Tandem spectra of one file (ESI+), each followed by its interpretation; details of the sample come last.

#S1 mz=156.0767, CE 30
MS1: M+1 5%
strong (>30%): 110.071 [C5H8N3+ (CH2O2 lost)]
medium (5-30%): 95.060 [C5H7N2+ (CH3NO2 lost)] 156.077 [C6H10N3O2+ precursor]
weak (<5%): 83.061
Ion formula C6H10N3O2+; adduct and structure open. Likely class: Carboxylic acids and derivatives. Elutes at 43 s.

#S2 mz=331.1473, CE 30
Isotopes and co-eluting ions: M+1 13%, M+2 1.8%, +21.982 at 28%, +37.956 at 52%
strong (>30%): 211.105 [C8H16N2NaO3+] 331.148 [C12H24N2NaO7+ precursor]
medium (5-30%): 143.032 [C4H8NaO4+] 150.053 [C6H9NNaO2+] 169.095 [C6H14N2NaO2+] 241.103 [C7H17N2O7+ (C5H7Na lost)]
weak (<5%): 84.081 166.084 [C7H13NNaO2+] 212.109 223.093 229.104 271.114 295.127
C12H24N2NaO7+; most likely C12H24N2O7 as [M+Na]+. No structure assigned. Elutes at 44 s.
Structure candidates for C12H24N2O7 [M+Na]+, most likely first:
NC(CCCCNC(C=O)C(O)C(O)C(O)CO)C(=O)O (0.16)
NC(CCCCNC1OC(CO)C(O)C(O)C1O)C(=O)O (0.08)
NCCCCC(NC(C=O)C(O)C(O)C(O)CO)C(=O)O (in silico) (0.05)
Glucoselysine, NC(CCCCNC1C(O)OC(CO)C(O)C1O)C(=O)O (0.03)
not listed (0.68)

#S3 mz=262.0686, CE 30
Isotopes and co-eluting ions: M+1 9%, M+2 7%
strong (>30%): 262.069 [C8H17KNO6+ precursor]
medium (5-30%): 84.081 [C5H10N+]
weak (<5%): 84.045 [C4H6NO+] 88.039 [C3H6NO2+] 102.055 [C4H8NO2+] 129.102 130.086 [C6H12NO2+] 133.061 135.977 142.026 [C4H9KNO2+] 147.113 159.005 [C4H8KO4+] 165.988 181.061 199.108 227.067 244.094 245.113
C8H17KNO6+; most likely C8H17NO6 as [M+K]+. No structure assigned. Likely class: Organooxygen compounds. Another ion of the same compound would help confirm this. Elutes at 45 s.

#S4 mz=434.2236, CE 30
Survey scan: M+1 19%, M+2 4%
strong (>30%): 434.224 [C17H32N5O8+ precursor]
medium (5-30%): 70.066 [C4H8N+] 112.087 [C5H10N3+] 211.108 [C10H15N2O3+] 232.118 [C10H18NO5+] 272.172 [C11H22N5O3+] 314.182 337.172 [C12H25N4O7+ (C5H7NO lost)] 339.155 [C16H23N2O6+ (CH9N3O2 lost)] 398.203 [C17H28N5O6+ (2 H2O lost)]
weak (<5%): 60.056 112.076 [C6H10NO+] 116.071 [C5H10NO2+] 175.119 [C6H15N4O2+] 213.123 [C10H17N2O3+] 214.107 [C10H16NO4+] 326.182 [C14H24N5O4+] 416.214 [C17H30N5O7+ (H2O lost)]
C17H32N5O8+; most likely C17H31N5O8 as [M+H]+. No structure assigned. Likely class: Carboxylic acids and derivatives. Elutes at 49 s.

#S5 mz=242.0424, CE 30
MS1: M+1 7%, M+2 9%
strong (>30%): 242.043 [C8H13KNO5+ precursor]
medium (5-30%): 58.066 [C3H8N+] 70.066 [C4H8N+] 72.081 [C4H10N+] 83.061 84.045 [C4H6NO+] 84.081 [C5H10N+] 86.097 [C5H12N+] 110.072 116.071 [C5H10NO2+] 123.044 [C7H7O2+] 127.050 129.103 165.055 197.092 212.103 225.088 225.160
Ion formula C8H13KNO5+; adduct and structure open. Another ion of the same compound would help confirm this. Elutes at 55 s.

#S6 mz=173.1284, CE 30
strong (>30%): 70.066 [C4H8N+] 114.091 [C6H12NO+ (C2H5NO lost)] 116.070 [C5H10NO2+ (C3H7N lost)] 128.070 [C6H10NO2+ (C2H7N lost)] 131.118 [C6H15N2O+ (C2H2O lost)]
medium (5-30%): 72.081 [C4H10N+] 85.040 [C3H5N2O+ (C5H12O lost)] 86.096 [C5H12N+ (C3H5NO2 lost)] 127.086 [C6H11N2O+ (C2H6O lost)] 128.950 131.045 146.961 156.138 173.128 [C8H17N2O2+ precursor]
weak (<5%): 72.045 [C3H6NO+] 82.065 [C5H8N+ (C3H9NO2 lost)] 113.107 [C6H13N2+ (C2H4O2 lost)] 156.065
C8H17N2O2+; most likely C8H16N2O2 as [M+H]+. No structure assigned. Likely class: Carboxylic acids and derivatives. Elutes at 58 s.

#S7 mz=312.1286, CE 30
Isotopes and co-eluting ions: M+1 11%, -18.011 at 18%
strong (>30%): 153.055 [C8H9O3+] 276.108 [C11H18NO7+ (2 H2O lost)] 294.119 [C11H20NO8+ (H2O lost)]
medium (5-30%): 60.045 [C2H6NO+] 68.050 [C4H6N+] 69.034 [C4H5O+] 81.034 [C5H5O+] 83.049 [C5H7O+] 85.029 [C4H5O2+] 110.060 [C6H8NO+] 111.044 [C6H7O2+] 135.044 [C8H7O2+] 170.081 [C8H12NO3+] 230.102 [C10H16NO5+ (CH6O4 lost)] 234.098 242.233 252.107 [C9H18NO7+ (C2H4O2 lost)] 312.127 [C11H22NO9+ precursor]
C11H22NO9+; most likely C11H21NO9 as [M+H]+. No structure assigned. Likely class: Organooxygen compounds. Elutes at 70 s.
Structure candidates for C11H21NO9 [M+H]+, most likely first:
5-acetamido-2,4,6,7,8,9-hexahydroxynonanoic acid, CC(=O)NC(C(O)CC(O)C(=O)O)C(O)C(O)C(O)CO (0.44)
CC(=O)NC1C(O)CC(O)(C(O)O)OC1C(O)C(O)CO (0.03)
not listed (0.53)

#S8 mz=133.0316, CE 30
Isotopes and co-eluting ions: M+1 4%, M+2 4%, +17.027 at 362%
strong (>30%): 61.011 [C2H5S+ (C3H4O2 lost)] 87.026 [C4H7S+ (CH2O2 lost)] 133.032 [C5H9O2S+ precursor]
medium (5-30%): 70.019 85.011 [C4H5S+ (CH4O2 lost)] 85.029 [C4H5O2+ (CH4S lost)] 105.000 [C3H5O2S+ (C2H4 lost)]
Ion formula C5H9O2S+; adduct and structure open. Elutes at 76 s.

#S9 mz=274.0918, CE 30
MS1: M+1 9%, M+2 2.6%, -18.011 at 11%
strong (>30%): 84.045 [C4H6NO+] 97.028 [C5H5O2+] 130.050 [C5H8NO3+] 238.071 [C11H12NO5+ (2 H2O lost)] 256.081 [C11H14NO6+ (H2O lost)]
medium (5-30%): 70.066 [C4H8N+] 109.028 [C6H5O2+] 114.055 [C5H8NO2+] 125.071 127.039 [C6H7O3+] 142.050 [C6H8NO3+] 154.050 [C7H8NO3+] 164.070 [C9H10NO2+] 192.065 [C10H10NO3+ (CH6O4 lost)] 208.061 [C10H10NO4+ (CH6O3 lost)] 210.076 [C10H12NO4+ (CH2O2 + H2O lost)] 226.071 [C10H12NO5+ (CH4O2 lost)] 274.095
Ion formula C11H16NO7+; adduct and structure open. Likely class: Carboxylic acids and derivatives. Elutes at 78 s.
Structure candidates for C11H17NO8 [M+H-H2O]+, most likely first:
N-Fructosyl pyroglutamate, O=C(O)C1CCC(=O)N1CC1(O)OC(CO)C(O)C1O (0.12)
O=C(O)C1CCC(=O)N1CC1(O)OCC(O)C(O)C1O (0.07)
O=C(CN1C(=O)CCC1C(=O)O)C(O)C(O)C(O)CO (0.04)
not listed (0.77)

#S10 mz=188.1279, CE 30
strong (>30%): 142.123 [C8H16NO+ (CH2O2 lost)]
medium (5-30%): 69.070 [C5H9+] 70.066 [C4H8N+] 71.073 72.081 [C4H10N+] 84.081 [C5H10N+] 86.097 [C5H12N+] 88.039 [C3H6NO2+] 114.055 [C5H8NO2+ (C4H10O lost)] 117.074 124.112 [C8H14N+ (CH2O2 + H2O lost)] 130.086 [C6H12NO2+ (C3H6O lost)] 142.050 142.086 [C7H12NO2+ (C2H6O lost)] 143.118 146.081 [C6H12NO3+ (C3H6 lost)] 147.113 188.128 [C9H18NO3+ precursor]
C9H18NO3+; most likely C9H17NO3 as [M+H]+. No structure assigned. Likely class: Carboxylic acids and derivatives. Elutes at 79 s.
Structure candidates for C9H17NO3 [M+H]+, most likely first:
4-methyl-2-(propanoylamino)pentanoic acid, CCC(=O)NC(CC(C)C)C(=O)O (0.05)
4-methyl-2-(2-oxopropylamino)pentanoic acid, CC(=O)CNC(CC(C)C)C(=O)O (0.05)
3-methyl-2-(propanoylamino)pentanoic acid, CCC(=O)NC(C(=O)O)C(C)CC (in silico) (0.04)
not listed (0.86)

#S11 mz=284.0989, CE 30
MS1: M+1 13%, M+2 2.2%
strong (>30%): 152.057 [C5H6N5O+]
Ion formula C10H14N5O5+; adduct and structure open. Elutes at 85 s.
Structure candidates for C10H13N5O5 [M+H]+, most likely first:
Guanosine, Nc1nc2c(ncn2C2OC(CO)C(O)C2O)c(=O)[nH]1 (0.34)
Crotonoside, Nc1nc(O)nc2c1ncn2C1OC(CO)C(O)C1O (0.04)
not listed (0.62)

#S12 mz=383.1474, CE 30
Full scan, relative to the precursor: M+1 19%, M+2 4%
strong (>30%): 104.053 [C4H10NS+] 168.065 [C8H10NO3+] 182.064 [C9H12NOS+] 299.106 [C13H19N2O4S+ (CH8O4 lost)] 329.116 [C14H21N2O5S+ (3 H2O lost)] 347.127 [C14H23N2O6S+ (2 H2O lost)] 365.137 [C14H25N2O7S+ (H2O lost)] 383.148 [C14H27N2O8S+ precursor]
medium (5-30%): 56.050 [C3H6N+] 61.011 [C2H5S+] 81.034 [C5H5O+] 85.029 [C4H5O2+] 156.065 [C7H10NO3+] 164.070 [C9H10NO2+] 212.074 216.088 [C9H14NO5+] 221.096 [C8H17N2O3S+] 248.095 [C10H18NO4S+]
C14H27N2O8S+; most likely C14H26N2O8S as [M+H]+. No structure assigned. Likely class: Carboxylic acids and derivatives. Elutes at 85 s.
Structure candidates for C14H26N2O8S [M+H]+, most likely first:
CSCCC(NCC(=O)C(O)C(O)C(O)CO)C(=O)NC(C)C(=O)O (in silico) (0.09)
CSCCC(NC(=O)C(C)NCC(=O)C(O)C(O)C(O)CO)C(=O)O (in silico) (0.03)
not listed (0.88)

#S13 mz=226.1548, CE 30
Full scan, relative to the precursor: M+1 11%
strong (>30%): 209.128 [C11H17N2O2+ (NH3 lost)] 226.155 [C11H20N3O2+ precursor]
medium (5-30%): 70.066 [C4H8N+] 84.044 [C4H6NO+] 84.081 [C5H10N+] 110.071 [C5H8N3+] 116.071 [C5H10NO2+] 125.071 [C6H9N2O+] 156.077 [C6H10N3O2+ (C5H10 lost)] 210.132
weak (<5%): 103.039 180.113 [C9H14N3O+ (C2H6O lost)] 181.097 181.133 [C10H17N2O+ (CH3NO lost)]
Ion formula C11H20N3O2+; adduct and structure open. Likely class: Carboxylic acids and derivatives. Elutes at 87 s.

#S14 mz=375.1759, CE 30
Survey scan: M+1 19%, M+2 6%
strong (>30%): 84.081 [C5H10N+] 130.086 [C6H12NO2+] 357.166 [C16H25N2O7+ (H2O lost)] 375.177 [C16H27N2O8+ precursor]
medium (5-30%): 86.097 [C5H12N+] 126.055 [C6H8NO2+] 128.070 [C6H10NO2+]
weak (<5%): 168.066
Tentative composition C16H27N2O8+. Likely class: Carboxylic acids and derivatives. Elutes at 88 s.

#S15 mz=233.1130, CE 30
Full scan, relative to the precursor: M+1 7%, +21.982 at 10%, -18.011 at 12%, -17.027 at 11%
strong (>30%): 86.097 [C5H12N+]
medium (5-30%): 72.081 [C4H10N+] 74.060 [C3H8NO+] 88.039 [C3H6NO2+] 118.086 [C5H12NO2+] 120.065 [C4H10NO3+] 127.087 [C6H11N2O+] 152.071 [C8H10NO2+ (CH7NO3 lost)] 173.092 [C7H13N2O3+ (C2H4O2 lost)] 187.108 [C8H15N2O3+ (CH2O2 lost)] 198.076 [C9H12NO4+ (H2O + NH3 lost)] 233.113 [C9H17N2O5+ precursor]
weak (<5%): 142.086 [C7H12NO2+ (C2H5NO3 lost)] 169.097
C9H17N2O5+; most likely C9H16N2O5 as [M+H]+. No structure assigned. Likely class: Carboxylic acids and derivatives. Elutes at 89 s.
Structure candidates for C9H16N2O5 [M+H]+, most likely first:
Aspartyl-Valine, CC(C)C(NC(=O)C(N)CC(=O)O)C(=O)O (0.18)
not listed (0.82)

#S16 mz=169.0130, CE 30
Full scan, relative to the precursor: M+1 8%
strong (>30%): 123.008 141.018 [C6H5O4+ (CO lost)]
medium (5-30%): 81.070 95.013 [C5H3O2+ (C2H2O3 lost)] 142.050 169.013 [C7H5O5+ precursor]
weak (<5%): 93.070 95.086 109.065 114.055
C7H5O5+; most likely C7H4O5 as [M+H]+. No structure assigned. Elutes at 93 s.
Structure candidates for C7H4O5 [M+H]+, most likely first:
3-(2,5-dioxofuran-3-yl)prop-2-enoic acid, O=C(O)C=CC1=CC(=O)OC1=O (0.13)
6-hydroxy-3,4-dioxocyclohexa-1,5-diene-1-carboxylic acid, O=C(O)C1=CC(=O)C(=O)C=C1O (0.07)
O=Cc1cc(C(=O)O)oc(=O)c1 (in silico) (0.05)
6-formyl-4-oxopyran-2-carboxylic acid, O=Cc1cc(=O)cc(C(=O)O)o1 (0.04)
O=Cc1ccc(C(=O)O)oc1=O (in silico) (0.03)
not listed (0.68)

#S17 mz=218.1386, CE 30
strong (>30%): 72.081 [C4H10N+] 74.060 [C3H8NO+] 101.060 [C5H9O2+] 118.086 [C5H12NO2+]
medium (5-30%): 55.055 [C4H7+] 84.045 [C4H6NO+] 84.081 [C5H10N+] 85.084 90.948 117.959 129.102 130.050 [C5H8NO3+ (C5H12O lost)] 130.105 131.090 154.123 [C9H16NO+ (CH2O2 + H2O lost)] 172.134 [C9H18NO2+ (CH2O2 lost)] 173.128 218.138 [C10H20NO4+ precursor]
Ion formula C10H20NO4+; adduct and structure open. Likely class: Carboxylic acids and derivatives. Elutes at 93 s.

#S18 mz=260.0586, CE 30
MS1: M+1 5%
strong (>30%): 163.075 [C10H11O2+ (H3NO3S lost)] 180.102 [C10H14NO2+ (SO3 lost)] 260.059 [C10H14NO5S+ precursor]
medium (5-30%): 84.081 [C5H10N+] 86.097 117.070 [C9H9+] 145.065 151.075 [C9H11O2+] 179.094 197.128
weak (<5%): 84.045 [C4H6NO+] 132.102 137.059 143.118 148.060 [C5H10NO4+] 181.106 242.150 243.134
C10H14NO5S+; most likely C10H13NO5S as [M+H]+. No structure assigned. Elutes at 93 s.
Structure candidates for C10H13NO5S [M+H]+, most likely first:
CC1NCCc2cc(OS(=O)(=O)O)c(O)cc21 (in silico) (0.09)
CC1NCCc2cc(O)c(OS(=O)(=O)O)cc21 (in silico) (0.07)
not listed (0.84)

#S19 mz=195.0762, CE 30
strong (>30%): 89.060 125.071 [C6H9N2O+ (C3H2O2 lost)] 195.076 [C9H11N2O3+ precursor]
medium (5-30%): 70.066 [C4H8N+] 107.070 133.086 153.066 [C7H9N2O2+ (C2H2O lost)] 177.164
Ion formula C9H11N2O3+; adduct and structure open. Elutes at 94 s.

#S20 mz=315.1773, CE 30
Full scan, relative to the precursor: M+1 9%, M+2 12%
strong (>30%): 70.066 [C4H8N+] 272.172 [C11H22N5O3+ (HNCO lost)] 315.178 [C12H23N6O4+ precursor]
medium (5-30%): 60.056 112.087 [C5H10N3+] 115.087 [C5H11N2O+] 116.071 [C5H10NO2+] 123.055 [C6H7N2O+] 141.066 [C6H9N2O2+] 175.119 [C6H15N4O2+] 183.088 [C7H11N4O2+] 200.114 [C7H14N5O2+] 213.124 [C10H17N2O3+] 218.125 [C7H16N5O3+ (C5H7NO lost)] 239.102 255.098 255.145 [C11H19N4O3+ (CH4N2O lost)] 298.151 [C12H20N5O4+ (NH3 lost)]
C12H23N6O4+; most likely C12H22N6O4 as [M+H]+. No structure assigned. Likely class: Polypeptides. Elutes at 94 s.

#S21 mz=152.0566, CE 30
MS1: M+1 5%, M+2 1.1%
strong (>30%): 152.057 [C5H6N5O+ precursor]
weak (<5%): 109.051 [C4H5N4+ (HNCO lost)] 110.035 [C4H4N3O+ (CH2N2 lost)] 128.045 128.986 135.030 [C5H3N4O+ (NH3 lost)]
Ion formula C5H6N5O+; adduct and structure open. Likely class: Imidazopyrimidines. Elutes at 99 s.

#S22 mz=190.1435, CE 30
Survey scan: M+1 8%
strong (>30%): 72.081 [C4H10N+] 126.128 [C8H16N+ (CH2O2 + H2O lost)] 144.102 [C7H14NO2+ (C2H6O lost)] 144.138 [C8H18NO+ (CH2O2 lost)] 190.144 [C9H20NO3+ precursor]
medium (5-30%): 55.055 [C4H7+] 73.065 [C4H9O+] 87.044 [C4H7O2+] 88.039 [C3H6NO2+] 102.055 [C4H8NO2+ (C5H12O lost)] 109.101 [C8H13+ (CH7NO3 lost)] 118.086 [C5H12NO2+ (C4H8O lost)] 126.055 130.050 139.983 162.055 167.977 172.134 [C9H18NO2+ (H2O lost)]
Ion formula C9H20NO3+; adduct and structure open. Likely class: Carboxylic acids and derivatives. Elutes at 101 s.

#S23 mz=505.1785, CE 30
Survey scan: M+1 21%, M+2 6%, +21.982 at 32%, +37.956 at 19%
strong (>30%): 137.046 [C5H5N4O+]
Ion formula C20H25N8O8+; adduct and structure open. Likely class: Purine nucleosides. Elutes at 104 s.
Structure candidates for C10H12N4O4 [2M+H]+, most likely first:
Deoxyinosine, O=c1[nH]cnc2c1ncn2C1CC(O)C(CO)O1 (0.30)
not listed (0.70)

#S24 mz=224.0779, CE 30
strong (>30%): 178.072 [C7H8N5O+ (CH2O2 lost)] 224.078 [C8H10N5O3+ precursor]
medium (5-30%): 58.066 79.055 93.070 121.065 155.974 165.055 200.973
weak (<5%): 60.081 177.956
C8H10N5O3+; most likely C8H9N5O3 as [M+H]+. No structure assigned. Elutes at 119 s.
Structure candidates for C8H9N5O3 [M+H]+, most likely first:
2-[(6-oxo-1,7-dihydropurin-2-yl)amino]propanoic acid, CC(Nc1nc2nc[nH]c2c(=O)[nH]1)C(=O)O (0.49)
N2-Carboxyethyl-guanine, O=C(O)CCNc1nc2nc[nH]c2c(=O)[nH]1 (0.08)
not listed (0.43)

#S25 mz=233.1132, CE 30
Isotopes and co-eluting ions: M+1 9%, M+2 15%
strong (>30%): 72.081 [C4H10N+] 118.086 [C5H12NO2+] 187.108 [C8H15N2O3+ (CH2O2 lost)]
medium (5-30%): 55.055 70.029 [C3H4NO+] 74.024 [C2H4NO2+] 74.061 81.034 86.096 88.040 128.070 141.102 [C7H13N2O+ (C2H4O4 lost)] 142.086 152.071 175.131 198.076 215.103 233.114 [C9H17N2O5+ precursor]
C9H16N2O5, [M+H]+: Aspartyl-Valine or an isomer (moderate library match). N(C(=O)C(N)CC(=O)O)C(C(=O)O)C(C)C. Compound class: Carboxylic acids and derivatives. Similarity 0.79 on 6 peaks. Elutes at 121 s.

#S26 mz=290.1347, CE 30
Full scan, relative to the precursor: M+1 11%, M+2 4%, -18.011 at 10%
strong (>30%): 72.081 [C4H10N+] 118.087 [C5H12NO2+] 145.061 [C5H9N2O3+] 226.119 [C10H16N3O3+ (CH2O2 + H2O lost)]
medium (5-30%): 85.040 [C3H5N2O+] 88.040 [C3H6NO2+] 127.050 [C5H7N2O2+] 129.103 [C6H13N2O+] 173.056 [C6H9N2O4+] 175.108 [C7H15N2O3+] 191.000 209.092 [C10H13N2O3+ (CH7NO3 lost)] 272.123 [C11H18N3O5+ (H2O lost)]
C11H20N3O6+; most likely C11H19N3O6 as [M+H]+. No structure assigned. Likely class: Polypeptides. Elutes at 125 s.
Structure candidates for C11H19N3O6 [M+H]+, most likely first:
Asp-Gly-Val, CC(C)C(NC(=O)CNC(=O)C(N)CC(=O)O)C(=O)O (0.43)
not listed (0.57)

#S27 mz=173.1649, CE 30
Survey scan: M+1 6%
strong (>30%): 86.097 [C5H12N+ (C4H9NO lost)] 114.091 [C6H12NO+ (C3H9N lost)] 156.138 [C9H18NO+ (NH3 lost)] 173.165 [C9H21N2O+ precursor]
medium (5-30%): 71.050 [C4H7O+] 72.081 [C4H10N+] 72.938 100.076 [C5H10NO+ (C4H11N lost)] 103.123 [C5H15N2+ (C4H6O lost)] 128.951 131.118 [C6H15N2O+ (C3H6 lost)] 132.081 159.104
weak (<5%): 90.948 127.071 131.974 146.961 149.940
C9H21N2O+; most likely C9H20N2O as [M+H]+. No structure assigned. Likely class: Carboximidic acids and derivatives. Elutes at 147 s.
Structure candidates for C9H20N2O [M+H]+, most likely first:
N-(5-aminopentyl)butanamide, CCCC(=O)NCCCCCN (in silico) (0.10)
N-(5-aminopentyl)-2-methylpropanamide, CC(C)C(=O)NCCCCCN (0.09)
not listed (0.81)

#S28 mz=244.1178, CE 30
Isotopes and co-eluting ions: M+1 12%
strong (>30%): 208.097 [C11H14NO3+ (2 H2O lost)] 244.118 [C11H18NO5+ precursor]
medium (5-30%): 70.066 [C4H8N+] 84.081 [C5H10N+] 97.029 [C5H5O2+] 100.076 [C5H10NO+] 112.075 [C6H10NO+] 124.076 [C7H10NO+] 142.032 164.071 [C9H10NO2+ (C2H8O3 lost)] 180.100 196.097 [C10H14NO3+ (CH4O2 lost)] 226.107 [C11H16NO4+ (H2O lost)]
weak (<5%): 69.034 [C4H5O+] 86.097 [C5H12N+] 99.044 [C5H7O2+] 127.050 217.135
Ion formula C11H18NO5+; adduct and structure open. Likely class: Organooxygen compounds. Elutes at 157 s.
Structure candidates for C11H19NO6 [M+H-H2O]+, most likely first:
O=C1CCCCN1CC1(O)OC(CO)C(O)C1O (in silico) (0.09)
O=C1CCCCN1CC1(O)OCC(O)C(O)C1O (in silico) (0.04)
not listed (0.87)

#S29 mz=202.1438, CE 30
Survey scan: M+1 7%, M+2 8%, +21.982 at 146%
strong (>30%): 156.138 [C9H18NO+ (CH2O2 lost)]
medium (5-30%): 70.066 [C4H8N+] 86.097 [C5H12N+] 202.144 [C10H20NO3+ precursor]
weak (<5%): 82.066 [C5H8N+] 100.076 [C5H10NO+] 114.956 124.076 132.102 132.967 184.097
C10H20NO3+; most likely C10H19NO3 as [M+H]+. No structure assigned. Likely class: Carboxylic acids and derivatives. Elutes at 195 s.
Structure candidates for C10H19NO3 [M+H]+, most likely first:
CC(=O)C(C)NC(CC(C)C)C(=O)O (in silico) (0.08)
CCC(C)C(NC(C)C(C)=O)C(=O)O (in silico) (0.07)
not listed (0.85)

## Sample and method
Instrument: Thermo Scientific Q Exactive Plus
